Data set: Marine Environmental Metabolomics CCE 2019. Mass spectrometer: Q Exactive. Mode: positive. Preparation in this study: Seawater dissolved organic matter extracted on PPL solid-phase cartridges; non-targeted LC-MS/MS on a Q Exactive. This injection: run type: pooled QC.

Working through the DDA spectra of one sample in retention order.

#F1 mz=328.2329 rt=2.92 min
0-10% | 203.1073 / 292.1193 / 219.1008 / 103.0396 [C4H7O3+] / 264.0875 / 201.0916 / 124.0761
10-50% | 293.1031 / 311.1126 / 177.1125 [C8H17O4+ (C6H17NO3 lost)] / 310.1293 / 247.0961 / 275.0920 / 265.1080 / 310.0927
50-100% | 283.1753 [C12H27O7+ (C2H7N lost)] / 89.0603 [C4H9O2+] / 133.0862
Annotation: Likely formula C14H30O7 ([M+NH4]+, ion C14H34NO7+). Likely class: Organooxygen compounds. (p = 0.98)

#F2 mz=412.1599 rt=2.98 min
10-50% | 359.1140 [C19H19O7+ (2 H2O + NH3 lost)] / 313.1076 [C18H17O5+ (CH9NO4 lost)] / 349.1317 / 394.1146 / 394.1571 / 285.1131 [C17H17O4+ (C2H9NO5 lost)] / 376.1455 / 377.0865 / 241.1224 [C16H17O2+ (C3H9NO7 lost)] / 349.0929 [C17H17O8+ (C2H9NO lost)] / 348.1068 / 303.1242 [C17H19O5+ (C2H7NO4 lost)] / 331.0818 [C17H15O7+ (C2H11NO2 lost)] / 359.0755 / 257.1176 [C16H17O3+ (C3H9NO6 lost)]
50-100% | 377.1248 [C19H21O8+ (H2O + NH3 lost)] / 395.1389 / 331.1191 [C18H19O6+ (CH7NO3 lost)]
Annotation: Likely formula C19H22O9 ([M+NH4]+, ion C19H26NO9+). (p = 0.93)

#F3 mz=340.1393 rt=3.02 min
10-50% | 322.0930 / 305.1052 / 304.1199 [C16H18NO5+ (2 H2O lost)] / 277.1109 / 294.1024 / 276.0883 [C14H14NO5+ (C2H8O2 lost)] / 294.1348 [C15H20NO5+ (CH2O2 lost)] / 276.1247 [C15H18NO4+ (CH2O2 + H2O lost)] / 295.1296 / 234.1133 [C13H16NO3+ (C3H6O4 lost)] / 322.1664 / 259.0950 / 293.8943 / 248.0918 [C13H14NO4+ (C3H8O3 lost)] / 232.0957
50-100% | 340.1416 [C16H22NO7+ precursor] / 322.1303 [C16H20NO6+ (H2O lost)] / 323.1190
Annotation: Ion formula C16H22NO7+; adduct and structure open. (p = 1.00)

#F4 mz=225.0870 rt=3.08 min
0-10% | 181.0760 / 207.1131 / 180.0894 [C9H12N2O2+•] / 133.0761 [C8H9N2+ (C2H4O4 lost)] / 189.0662 [C10H9N2O2+ (2 H2O lost)] / 179.1183 / 147.0553 [C8H7N2O+ (C2H6O3 lost)] / 164.0706 [C9H10NO2+ (CH3NO2 lost)] / 145.0763 [C9H9N2+ (CH4O4 lost)] / 180.1027 / 124.0761 / 208.0963 / 134.0841 / 183.1133
10-50% | 207.0768 [C10H11N2O3+ (H2O lost)] / 161.0711 [C9H9N2O+ (CH2O2 + H2O lost)] / 179.0819 [C9H11N2O2+ (CH2O2 lost)]
50-100% | 225.0872 [C10H13N2O4+ precursor]
Annotation: Likely formula C10H12N2O4 ([M+H]+, ion C10H13N2O4+). (p = 0.93)

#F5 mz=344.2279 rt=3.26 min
0-10% | 309.0977 / 281.1031 / 263.0921 / 309.1338 / 327.1085 / 283.1754 / 239.1490 / 291.0870 / 291.1234 / 87.0446 / 327.1428 / 263.1281 / 217.0861 / 221.1389
10-50% | 327.2014 / 177.1123 [C8H17O4+ (C6H17NO4 lost)]
50-100% | 89.0603 [C4H9O2+] / 133.0861
Annotation: [M+NH4]+ of C14H30O8: heptaethylene glycol, OCCOCCOCCOCCOCCOCCOCCO, or an isomer much like it. (p = 0.90).
Possible structures for C14H30O8 [M+NH4]+ (probability): heptaethylene glycol, OCCOCCOCCOCCOCCOCCOCCO (0.15); other (0.85)

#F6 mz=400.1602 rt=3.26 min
10-50% | 383.1353 [C18H23O9+ (NH3 lost)] / 301.1072 [C17H17O5+ (CH9NO4 lost)] / 337.1289 [C17H21O7+ (CH5NO2 lost)] / 273.1129 [C16H17O4+ (C2H9NO5 lost)] / 319.0815 [C16H15O7+ (C2H11NO2 lost)] / 329.1022 [C18H17O6+ (H9NO3 lost)] / 259.0965 / 365.0858 / 255.1016 [C16H15O3+ (C2H11NO6 lost)] / 347.1499 / 291.1231 [C16H19O5+ (C2H7NO4 lost)] / 229.1226 [C15H17O2+ (C3H9NO7 lost)] / 337.0914 / 257.1170 / 277.1078 [C15H17O5+ (C3H9NO4 lost)]
50-100% | 365.1240 [C18H21O8+ (H2O + NH3 lost)] / 347.1130 [C18H19O7+ (2 H2O + NH3 lost)] / 319.1182 [C17H19O6+ (CH7NO3 lost)]
Annotation: Likely formula C18H22O9 ([M+NH4]+, ion C18H26NO9+). (p = 0.96)

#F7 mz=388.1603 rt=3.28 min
10-50% | 289.1073 [C16H17O5+ (CH9NO4 lost)] / 325.1286 [C16H21O7+ (CH5NO2 lost)] / 353.0858 / 371.1344 [C17H23O9+ (NH3 lost)] / 261.1124 [C15H17O4+ (C2H9NO5 lost)] / 317.1021 [C17H17O6+ (H9NO3 lost)] / 307.0814 [C15H15O7+ (C2H11NO2 lost)] / 325.0916 / 243.1016 [C15H15O3+ (C2H11NO6 lost)] / 335.0756 / 271.0967 [C16H15O4+ (CH11NO5 lost)] / 247.0965 / 335.1494 / 215.1066 [C14H15O2+ (C3H11NO7 lost)] / 219.1013
50-100% | 353.1235 [C17H21O8+ (H2O + NH3 lost)] / 335.1126 / 307.1178 [C16H19O6+ (CH7NO3 lost)]
Annotation: Likely formula C17H22O9 ([M+NH4]+, ion C17H26NO9+). (p = 0.97)

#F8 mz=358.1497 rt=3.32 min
10-50% | 133.0861 / 259.0968 [C15H15O4+ (CH9NO4 lost)] / 231.1017 [C14H15O3+ (C2H9NO5 lost)] / 87.0446 [C4H7O2+] / 249.1124 [C14H17O4+ (C2H7NO4 lost)] / 217.0861 [C13H13O3+ (C3H11NO5 lost)] / 305.1386 / 323.1492 / 203.1069 [C13H15O2+ (C3H9NO6 lost)] / 287.0916 [C16H15O5+ (H9NO3 lost)] / 233.1174 [C14H17O3+ (C2H7NO5 lost)]
50-100% | 323.1130 [C16H19O7+ (H2O + NH3 lost)] / 103.0395 [C4H7O3+] / 341.1237 [C16H21O8+ (NH3 lost)] / 277.1075 [C15H17O5+ (CH7NO3 lost)] / 305.1024 [C16H17O6+ (2 H2O + NH3 lost)] / 295.1180 [C15H19O6+ (CH5NO2 lost)] / 89.0603 [C4H9O2+]
Annotation: Ion formula C16H24NO8+; adduct and structure open. (p = 1.00)

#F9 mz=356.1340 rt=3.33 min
10-50% | 320.1151 [C16H18NO6+ (2 H2O lost)] / 303.0870 [C16H15O6+ (2 H2O + NH3 lost)] / 356.1359 [C16H22NO8+ precursor] / 257.1174 / 247.0960 / 231.1015 [C14H15O3+ (C2H7NO5 lost)] / 292.1197 [C15H18NO5+ (CH2O2 + H2O lost)] / 229.1217 / 310.1299 [C15H20NO6+ (CH2O2 lost)]
50-100% | 339.1089 [C16H19O8+ (NH3 lost)] / 321.0978 [C16H17O7+ (H2O + NH3 lost)] / 321.1345 / 339.1463 / 293.1028 [C15H17O6+ (CH5NO2 lost)] / 338.1248 [C16H20NO7+ (H2O lost)] / 303.1237 / 275.0921 [C15H15O5+ (CH7NO3 lost)] / 275.1283
Annotation: Ion formula C16H22NO8+; adduct and structure open. (p = 0.94)

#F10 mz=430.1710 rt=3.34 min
10-50% | 359.1125 / 395.0952 / 367.1396 [C18H23O8+ (CH5NO2 lost)] / 413.1493 / 349.0908 / 285.1122 / 303.1228 [C17H19O5+ (C2H9NO5 lost)] / 367.1012 / 377.0851 / 243.1015 / 313.1071 / 335.1126 [C17H19O7+ (C2H9NO3 lost)] / 289.1071 / 321.0967
50-100% | 395.1346 [C19H23O9+ (H2O + NH3 lost)] / 377.1234 [C19H21O8+ (2 H2O + NH3 lost)] / 349.1289 [C18H21O7+ (CH7NO3 lost)] / 331.1181 [C18H19O6+ (CH9NO4 lost)]
Annotation: Likely formula C19H24O10 ([M+NH4]+, ion C19H28NO10+). (p = 0.98)

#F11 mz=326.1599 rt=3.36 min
10-50% | 308.1147 / 308.1508 [C16H22NO5+ (H2O lost)] / 309.1397 / 262.1091 [C14H16NO4+ (C2H8O2 lost)] / 280.1203 / 88.0399 [C3H6NO2+] / 290.1043 / 203.1068 [C13H15O2+ (C3H9NO4 lost)] / 262.1453 [C15H20NO3+ (CH2O2 + H2O lost)] / 291.1272 / 95.0861 [C7H11+] / 212.0918 [C10H14NO4+ (C6H10O2 lost)] / 234.1123 / 309.0997 / 175.1118 [C12H15O+ (C4H9NO5 lost)] / 248.0914
50-100% | 326.1619 [C16H24NO6+ precursor] / 280.1557 [C15H22NO4+ (CH2O2 lost)]
Annotation: Likely formula C16H23NO6 ([M+H]+, ion C16H24NO6+). (p = 0.95)

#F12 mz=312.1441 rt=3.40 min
0-10% | 119.0859 [C9H11+ (C6H11NO6 lost)] / 126.0553 [C6H8NO2+ (C9H14O4 lost)]
10-50% | 248.1281 [C14H18NO3+ (CH2O2 + H2O lost)] / 294.1346 [C15H20NO5+ (H2O lost)] / 203.1069 [C13H15O2+ (C2H7NO4 lost)] / 161.0963 [C11H13O+ (C4H9NO5 lost)] / 294.0979 / 193.1227 [C12H17O2+ (C3H5NO4 lost)] / 220.1332 [C13H18NO2+ (C2H4O4 lost)] / 175.1118 [C12H15O+ (C3H7NO5 lost)] / 95.0861 [C7H11+] / 295.1230 / 202.1226 [C13H16NO+ (C2H6O5 lost)] / 133.1016 / 80.0501 [C5H6N+] / 152.0708 [C8H10NO2+ (C7H12O4 lost)]
50-100% | 312.1451 [C15H22NO6+ precursor] / 266.1389 [C14H20NO4+ (CH2O2 lost)]
Annotation: Likely formula C15H21NO6 ([M+H]+, ion C15H22NO6+). (p = 1.00).
Possible structures for C15H21NO6 [M+H]+ (probability): Domoic acid, CC(=CC=CC(C)C(=O)O)C1CNC(C(=O)O)C1CC(=O)O (0.11); other (0.89)

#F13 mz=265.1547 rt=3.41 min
0-10% | 147.1169 [C11H15+ (C3H6N2O3 lost)] / 221.1651 [C13H21N2O+ (CO2 lost)] / 204.1383 [C13H18NO+ (CH3NO2 lost)] / 164.1072 [C10H14NO+ (C4H7NO2 lost)] / 166.0865 [C9H12NO2+ (C5H9NO lost)] / 166.1227 [C10H16NO+ (C4H5NO2 lost)] / 120.0811 [C8H10N+ (C6H11NO3 lost)] / 230.1155 / 176.1070 [C11H14NO+ (C3H7NO2 lost)] / 202.1226 [C13H16NO+ (CH5NO2 lost)] / 173.0965 [C12H13O+ (C2H8N2O2 lost)]
10-50% | 247.1454 [C14H19N2O2+ (H2O lost)] / 206.1173 / 248.1306 / 178.1227 [C11H16NO+ (C3H5NO2 lost)] / 247.1073 / 233.1286 [C13H17N2O2+ (CH4O lost)]
50-100% | 265.1571 [C14H21N2O3+ precursor]
Annotation: Ion formula C14H21N2O3+; adduct and structure open. (p = 0.91)

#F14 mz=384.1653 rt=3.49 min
10-50% | 285.1124 [C17H17O4+ (CH9NO4 lost)] / 349.0910 / 384.1615 / 321.1345 [C17H21O6+ (CH5NO2 lost)] / 367.1019 / 257.1170 / 366.1125 / 366.1600 / 321.0972 [C16H17O7+ (C2H9NO lost)] / 243.1020 [C15H15O3+ (C3H11NO5 lost)] / 303.0866 [C16H15O6+ (C2H11NO2 lost)] / 348.1075 / 320.1152 [C16H18NO6+ (C2H8O2 lost)] / 275.1270
50-100% | 349.1292 [C18H21O7+ (H2O + NH3 lost)] / 367.1407 [C18H23O8+ (NH3 lost)] / 331.1182 [C18H19O6+ (2 H2O + NH3 lost)] / 303.1231 [C17H19O5+ (CH7NO3 lost)]
Annotation: Ion formula C18H26NO8+; adduct and structure open. (p = 1.00)

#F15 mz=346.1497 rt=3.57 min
10-50% | 247.0971 [C14H15O4+ (CH9NO4 lost)] / 329.1217 / 219.1016 [C13H15O3+ (C2H9NO5 lost)] / 205.0860 [C12H13O3+ (C3H11NO5 lost)] / 237.1122 [C13H17O4+ (C2H7NO4 lost)] / 251.0917 [C13H15O5+ (C2H9NO3 lost)] / 191.1068 [C12H15O2+ (C3H9NO6 lost)] / 275.0919 [C15H15O5+ (H9NO3 lost)] / 177.0912 [C11H13O2+ (C4H11NO6 lost)] / 293.1386 / 221.1174 [C13H17O3+ (C2H7NO5 lost)] / 203.1067 [C13H15O2+ (C2H9NO6 lost)] / 311.1487 / 223.0962
50-100% | 311.1126 [C15H19O7+ (H2O + NH3 lost)] / 265.1072 [C14H17O5+ (CH7NO3 lost)] / 293.1026 [C15H17O6+ (2 H2O + NH3 lost)] / 283.1181 [C14H19O6+ (CH5NO2 lost)]
Annotation: Likely formula C15H20O8 ([M+NH4]+, ion C15H24NO8+). (p = 0.98)

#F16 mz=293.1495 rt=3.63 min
0-10% | 276.1231 / 275.1027 / 247.1442 [C14H19N2O2+ (CH2O2 lost)] / 220.0974 [C12H14NO3+ (C3H7NO lost)] / 230.1174 / 136.0757 [C8H10NO+ (C7H11NO3 lost)] / 138.0915 [C8H12NO+ (C7H9NO3 lost)] / 124.0761 [C7H10NO+ (C8H11NO3 lost)] / 247.1067 / 206.1054 [C11H14N2O2+•] / 202.1239 [C13H16NO+ (C2H5NO3 lost)] / 159.1169 [C12H15+ (C3H6N2O4 lost)] / 187.1115 [C13H15O+ (C2H6N2O3 lost)] / 261.0875
10-50% | 275.1394 [C15H19N2O3+ (H2O lost)] / 248.1283 [C14H18NO3+ (CH3NO lost)] / 261.1244 [C14H17N2O3+ (CH4O lost)]
50-100% | 293.1507 [C15H21N2O4+ precursor]
Annotation: Likely formula C15H20N2O4 ([M+H]+, ion C15H21N2O4+). (p = 0.76).
Possible structures for C15H20N2O4 [M+H]+ (probability): Bripiodionen, CC(C)C1OC(=C2C(=O)C(CC(N)=O)N=C2O)C=CC1C (0.06); Epiderstatin, CC1CC(C)C(O)=NC1=CC(=O)CC1CC(=O)N=C(O)C1 (0.05); other (0.89)

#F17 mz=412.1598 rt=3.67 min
10-50% | 313.1071 / 377.1617 / 285.1127 [C17H17O4+ (C2H9NO5 lost)] / 359.1505 / 394.1525 [C19H24NO8+ (H2O lost)] / 376.1412 [C19H22NO7+ (2 H2O lost)] / 331.1547 / 313.1437 / 243.1017 [C15H15O3+ (C4H11NO6 lost)] / 287.1283 [C17H19O4+ (C2H7NO5 lost)] / 303.1230 [C17H19O5+ (C2H7NO4 lost)] / 257.1172 / 269.1177 [C17H17O3+ (C2H9NO6 lost)]
50-100% | 377.1237 [C19H21O8+ (H2O + NH3 lost)] / 395.1325 / 331.1176 / 359.1126 [C19H19O7+ (2 H2O + NH3 lost)] / 349.1289 [C18H21O7+ (CH5NO2 lost)]
Annotation: Ion formula C19H26NO9+; adduct and structure open. (p = 0.99)

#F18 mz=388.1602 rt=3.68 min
10-50% | 317.1021 [C17H17O6+ (H9NO3 lost)] / 371.1322 / 261.1125 [C15H17O4+ (C2H9NO5 lost)] / 243.1020 [C15H15O3+ (C2H11NO6 lost)] / 335.1491 / 388.1654 [C17H26NO9+ precursor] / 293.1024 [C15H17O6+ (C2H9NO3 lost)] / 247.0965 / 219.1014 / 275.0918 [C15H15O5+ (C2H11NO4 lost)] / 201.0910 [C13H13O2+ (C4H13NO7 lost)] / 279.1231 [C15H19O5+ (C2H7NO4 lost)] / 317.1388
50-100% | 353.1234 [C17H21O8+ (H2O + NH3 lost)] / 335.1128 [C17H19O7+ (2 H2O + NH3 lost)] / 307.1181 [C16H19O6+ (CH7NO3 lost)] / 325.1285 [C16H21O7+ (CH5NO2 lost)] / 289.1076 [C16H17O5+ (CH9NO4 lost)]
Annotation: Likely formula C17H22O9 ([M+NH4]+, ion C17H26NO9+). (p = 0.99)

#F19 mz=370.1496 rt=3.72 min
10-50% | 335.1498 / 317.1391 / 261.1129 [C15H17O4+ (C2H7NO4 lost)] / 352.1400 [C17H22NO7+ (H2O lost)] / 243.1018 [C15H15O3+ (C2H9NO5 lost)] / 271.0970 [C16H15O4+ (CH9NO4 lost)] / 370.1508 [C17H24NO8+ precursor] / 353.1610 / 289.1441 / 215.1068 [C14H15O2+ (C3H9NO6 lost)] / 271.1333 / 334.1310 [C17H20NO6+ (2 H2O lost)] / 247.0957
50-100% | 335.1132 [C17H19O7+ (H2O + NH3 lost)] / 353.1241 [C17H21O8+ (NH3 lost)] / 289.1077 [C16H17O5+ (CH7NO3 lost)] / 307.1184 [C16H19O6+ (CH5NO2 lost)] / 317.1023 [C17H17O6+ (2 H2O + NH3 lost)]
Annotation: Ion formula C17H24NO8+; adduct and structure open. (p = 0.99)

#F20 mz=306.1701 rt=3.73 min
0-10% | 228.1385 [C15H18NO+ (C2H6O3 lost)] / 260.1651 [C16H22NO2+ (CH2O2 lost)] / 205.0857 / 288.1253 / 173.0602 [C11H9O2+ (C6H15NO2 lost)] / 214.0865 / 119.0857 [C9H11+ (C8H13NO4 lost)] / 143.0859 [C11H11+ (C6H13NO4 lost)] / 191.0702 [C11H11O3+ (C6H13NO lost)] / 260.1306 / 243.0854 / 177.0909 [C11H13O2+ (C6H11NO2 lost)] / 228.1041
10-50% | 274.1440 [C16H20NO3+ (CH4O lost)] / 288.1597 [C17H22NO3+ (H2O lost)] / 96.0813 [C6H10N+] / 256.1334 [C16H18NO2+ (CH6O2 lost)]
50-100% | 306.1703 [C17H24NO4+ precursor]
Annotation: Likely formula C17H23NO4 ([M+H]+, ion C17H24NO4+). (p = 0.89)

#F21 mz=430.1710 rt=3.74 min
10-50% | 303.1230 [C17H19O5+ (C2H9NO5 lost)] / 367.1395 [C18H23O8+ (CH5NO2 lost)] / 359.1128 [C19H19O7+ (H9NO3 lost)] / 413.1460 [C19H25O10+ (NH3 lost)] / 285.1123 [C17H17O4+ (C2H11NO6 lost)] / 289.1076 [C16H17O5+ (C3H11NO5 lost)] / 335.1133 [C17H19O7+ (C2H9NO3 lost)] / 313.1071 / 317.1022 [C17H17O6+ (C2H11NO4 lost)] / 271.0968 [C16H15O4+ (C3H13NO6 lost)] / 321.1334 [C17H21O6+ (C2H7NO4 lost)] / 257.1175 [C16H17O3+ (C3H11NO7 lost)] / 215.1069 [C14H15O2+] / 243.1017
50-100% | 395.1338 [C19H23O9+ (H2O + NH3 lost)] / 377.1228 / 349.1285 [C18H21O7+ (CH7NO3 lost)] / 331.1177 [C18H19O6+ (CH9NO4 lost)]
Annotation: Likely formula C19H24O10 ([M+NH4]+, ion C19H28NO10+). (p = 0.96)

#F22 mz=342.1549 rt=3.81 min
10-50% | 279.1237 [C15H19O5+ (CH5NO2 lost)] / 289.1078 [C16H17O5+ (2 H2O + NH3 lost)] / 80.0502 / 282.1344 [C14H20NO5+ (C2H4O2 lost)] / 324.1455 [C16H22NO6+ (H2O lost)] / 117.0550 [C5H9O3+] / 215.1068 [C14H15O2+ (C2H9NO5 lost)] / 243.1019 [C15H15O3+ (CH9NO4 lost)] / 307.0818 / 98.0606 / 233.1174 [C14H17O3+ (C2H7NO4 lost)] / 217.1226 [C14H17O2+ (C2H7NO5 lost)] / 219.1013 / 247.0958 / 324.1098
50-100% | 307.1186 [C16H19O6+ (H2O + NH3 lost)] / 325.1275 / 261.1129 [C15H17O4+ (CH7NO3 lost)]
Annotation: Ion formula C16H24NO7+; adduct and structure open. (p = 1.00)

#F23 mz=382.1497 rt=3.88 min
10-50% | 319.1192 [C17H19O6+ (CH5NO2 lost)] / 301.1081 [C17H17O5+ (CH7NO3 lost)] / 346.1301 [C18H20NO6+ (2 H2O lost)] / 329.1396 / 329.1023 [C18H17O6+ (2 H2O + NH3 lost)] / 100.0763 / 301.1442 / 318.1360 [C17H20NO5+ (CH2O2 + H2O lost)] / 364.1773 / 273.1129 [C16H17O4+ (C2H7NO4 lost)] / 336.1472 / 304.1199 [C16H18NO5+ (C2H6O3 lost)]
50-100% | 365.1255 [C18H21O8+ (NH3 lost)] / 347.1135 [C18H19O7+ (H2O + NH3 lost)] / 364.1403 [C18H22NO7+ (H2O lost)] / 382.1502 [C18H24NO8+ precursor] / 347.1505 / 365.1628
Annotation: Ion formula C18H24NO8+; adduct and structure open. (p = 1.00)

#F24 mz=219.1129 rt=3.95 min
0-10% | 132.0811 [C9H10N+ (C3H5NO2 lost)] / 134.0968 / 145.1012 / 173.0958 / 132.0447 [C8H6NO+ (C4H9NO lost)] / 130.0652 / 202.0866 [C12H12NO2+ (NH3 lost)] / 165.0916 / 131.0857 / 174.0909
10-50% | 177.1025 [C10H13N2O+ (C2H2O lost)] / 219.1143 [C12H15N2O2+ precursor] / 201.1028 [C12H13N2O+ (H2O lost)]
50-100% | 160.0758 [C10H10NO+ (C2H5NO lost)] / 159.0918 [C10H11N2+ (C2H4O2 lost)]
Annotation: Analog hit: C5:0 Serotonin | CCCCC(=O)NCCc1c[nH]c2ccc(O)cc12 | [M+H]+ | delta -42.0470 | -C3H6. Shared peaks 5, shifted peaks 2. Formula C12H14N2O2, [M+H]+. Treat the relationship as a lead only.

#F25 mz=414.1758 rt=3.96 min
10-50% | 351.1446 [C18H23O7+ (CH5NO2 lost)] / 379.1009 / 287.1284 [C17H19O4+ (C2H9NO5 lost)] / 343.1181 [C19H19O6+ (H9NO3 lost)] / 333.0971 [C17H17O7+ (C2H11NO2 lost)] / 414.1808 [C19H28NO9+ precursor] / 351.1069 / 273.1125 [C16H17O4+ (C3H11NO5 lost)] / 361.0905 / 397.1111 / 319.1184 [C17H19O6+ (C2H9NO3 lost)] / 301.1079 [C17H17O5+ (C2H11NO4 lost)] / 227.1062
50-100% | 379.1396 [C19H23O8+ (H2O + NH3 lost)] / 361.1287 [C19H21O7+ (2 H2O + NH3 lost)] / 333.1339 [C18H21O6+ (CH7NO3 lost)] / 397.1508 [C19H25O9+ (NH3 lost)] / 315.1230 [C18H19O5+ (CH9NO4 lost)]
Annotation: Likely formula C19H24O9 ([M+NH4]+, ion C19H28NO9+). (p = 0.97)

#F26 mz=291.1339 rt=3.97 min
0-10% | 228.1020 [C14H14NO2+ (CH5NO2 lost)] / 200.1077 [C13H14NO+ (C2H5NO3 lost)] / 230.1199 / 217.0993 / 247.1448 [C14H19N2O2+ (CO2 lost)] / 259.1087 [C14H15N2O3+ (CH4O lost)] / 202.1228 [C13H16NO+ (C2H3NO3 lost)] / 212.1074 [C14H14NO+ (CH5NO3 lost)] / 136.0757 / 162.0915 / 229.1350
10-50% | 273.1238 [C15H17N2O3+ (H2O lost)] / 124.0760 [C7H10NO+ (C8H9NO3 lost)] / 274.1075 [C15H16NO4+ (NH3 lost)] / 246.1127 [C14H16NO3+ (CH3NO lost)] / 215.1184 [C13H15N2O+ (C2H4O3 lost)]
50-100% | 245.1289 [C14H17N2O2+ (CH2O2 lost)] / 291.1344 [C15H19N2O4+ precursor]
Annotation: Ion formula C15H19N2O4+; adduct and structure open. (p = 1.00)

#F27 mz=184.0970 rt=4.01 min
0-10% | 166.1227 / 96.0813 / 122.0968 / 95.0862 / 149.0597 / 93.0706
10-50% | 166.0863 [C9H12NO2+ (H2O lost)] / 138.0914 [C8H12NO+ (CH2O2 lost)] / 110.0604 [C6H8NO+ (C3H6O2 lost)]
50-100% | 124.0760 [C7H10NO+ (C2H4O2 lost)] / 184.0970 [C9H14NO3+ precursor]
Annotation: Ion formula C9H14NO3+; adduct and structure open. (p = 1.00)

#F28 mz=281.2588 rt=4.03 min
0-10% | 125.1075 [C7H13N2+ (C10H20O lost)] / 79.0549 [C6H7+] / 264.1227 / 224.2009 / 263.1342 / 217.0858 / 235.0936 / 236.1284 / 217.1212 / 189.0908 / 166.1589
10-50% | 81.0705 [C6H9+] / 98.0969 [C6H12N+ (C11H21NO lost)] / 127.1232 [C7H15N2+ (C10H18O lost)] / 95.0860 [C7H11+ (C10H22N2O lost)] / 137.1326 [C10H17+ (C7H16N2O lost)]
50-100% | 281.2588 [C17H33N2O+ precursor] / 84.0814 [C5H10N+ (C12H23NO lost)]
Annotation: Ion formula C17H33N2O+; adduct and structure open. (p = 0.99)

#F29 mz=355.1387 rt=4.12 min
10-50% | 203.1072 [C13H15O2+ (C4H8O6 lost)] / 309.1355 [C16H21O6+ (CH2O2 lost)] / 320.1169 / 227.1070 [C15H15O2+ (C2H8O6 lost)] / 173.0961 [C12H13O+ (C5H10O7 lost)] / 213.0916 [C14H13O2+ (C3H10O6 lost)] / 217.0866 [C13H13O3+ (C4H10O5 lost)] / 157.1012 [C12H13+ (C5H10O8 lost)] / 355.1399 [C17H23O8+ precursor] / 217.1218
50-100% | 291.1235 [C16H19O5+ (CH2O2 + H2O lost)] / 337.1318 / 319.1185 [C17H19O6+ (2 H2O lost)] / 273.1129 [C16H17O4+ (CH6O4 lost)] / 245.1167 / 338.1266 / 231.1016 [C14H15O3+ (C3H8O5 lost)] / 189.0909 [C12H13O2+ (C5H10O6 lost)]
Annotation: Likely formula C17H22O8 ([M+H]+, ion C17H23O8+). (p = 0.93)
